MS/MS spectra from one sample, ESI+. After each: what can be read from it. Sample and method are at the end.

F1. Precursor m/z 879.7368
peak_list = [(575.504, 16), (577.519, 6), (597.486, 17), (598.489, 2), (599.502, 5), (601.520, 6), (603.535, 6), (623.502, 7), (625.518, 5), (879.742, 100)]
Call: C55H100NaO6+; most likely C55H100O6 as [M+Na]+. No structure assigned. Class: Glycerolipids. Confidence 0.97. Elutes at 70.6 min.
Peak assignments: 575.504 C37H67O4+; 623.502 C39H68NaO4+; 879.742 C55H100NaO6+ (precursor)

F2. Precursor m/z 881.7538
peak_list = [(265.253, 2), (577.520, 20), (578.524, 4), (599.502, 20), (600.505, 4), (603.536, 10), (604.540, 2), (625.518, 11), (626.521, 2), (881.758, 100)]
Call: C55H102NaO6+; most likely C55H102O6 as [M+Na]+. No structure assigned. Class: Glycerolipids. Confidence 0.95. Elutes at 71.3 min.
Peak assignments: 265.253 C18H33O+; 603.536 C39H71O4+; 625.518 C39H70NaO4+; 881.758 C55H102NaO6+ (precursor)

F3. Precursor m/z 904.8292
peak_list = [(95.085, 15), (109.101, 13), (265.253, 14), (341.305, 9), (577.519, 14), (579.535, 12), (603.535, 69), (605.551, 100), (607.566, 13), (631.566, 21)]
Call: Lipid: TG 54:2 (C57H106O6, [M+NH4]+). Elutes at 72.2 min.
Peak assignments: 95.085 C7H11+; 109.101 C8H13+; 265.253 C18H33O+; 341.305 C21H41O3+; 577.519 C37H69O4+; 579.535 C37H71O4+; 603.535 C39H71O4+; 605.551 C39H73O4+; 607.566 C39H75O4+; 631.566 C41H75O4+

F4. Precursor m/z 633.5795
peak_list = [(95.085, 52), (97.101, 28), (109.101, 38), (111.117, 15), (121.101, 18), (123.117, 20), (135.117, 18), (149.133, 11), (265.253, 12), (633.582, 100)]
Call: Ion formula probably C41H77O4+. Confidence 0.81. Elutes at 72.6 min.
Peak assignments: 95.085 C7H11+; 97.101 C7H13+; 109.101 C8H13+; 111.117 C8H15+; 121.101 C9H13+; 123.117 C9H15+; 135.117 C10H15+; 149.133 C11H17+; 265.253 C18H33O+; 633.582 C41H77O4+ (precursor)

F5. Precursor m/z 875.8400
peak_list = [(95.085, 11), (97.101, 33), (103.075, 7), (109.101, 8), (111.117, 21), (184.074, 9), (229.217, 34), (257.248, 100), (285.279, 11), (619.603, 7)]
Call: C57H111O5+; most likely C57H110O5 as [M+H]+. No structure assigned. Class: Glycerolipids. Confidence 0.94. Elutes at 73.5 min.
Peak assignments: 95.085 C7H11+; 97.101 C7H13+; 103.075 C5H11O2+; 109.101 C8H13+; 111.117 C8H15+; 229.217 C14H29O2+; 257.248 C16H33O2+; 285.279 C18H37O2+; 619.603 C41H79O3+

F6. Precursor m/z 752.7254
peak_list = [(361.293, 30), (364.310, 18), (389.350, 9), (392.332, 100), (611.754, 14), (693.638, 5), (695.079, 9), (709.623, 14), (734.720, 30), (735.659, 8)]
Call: Ion formula C51H94NO2+; adduct and structure open. Confidence 0.95. Elutes at 75.7 min.
Peak assignments: 392.332 C28H42N+; 734.720 C51H92NO+ (loss of H2O)

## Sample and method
Organism or sample type: Homo sapiens
Mass spectrometer: LTQ Orbitrap Velos
Time: 12 hours
Treatment: MERS-CoV delta4b mutant infection
Material: Calu-3 2B4 cells
Method: lipidomics, positive mode
Dataset: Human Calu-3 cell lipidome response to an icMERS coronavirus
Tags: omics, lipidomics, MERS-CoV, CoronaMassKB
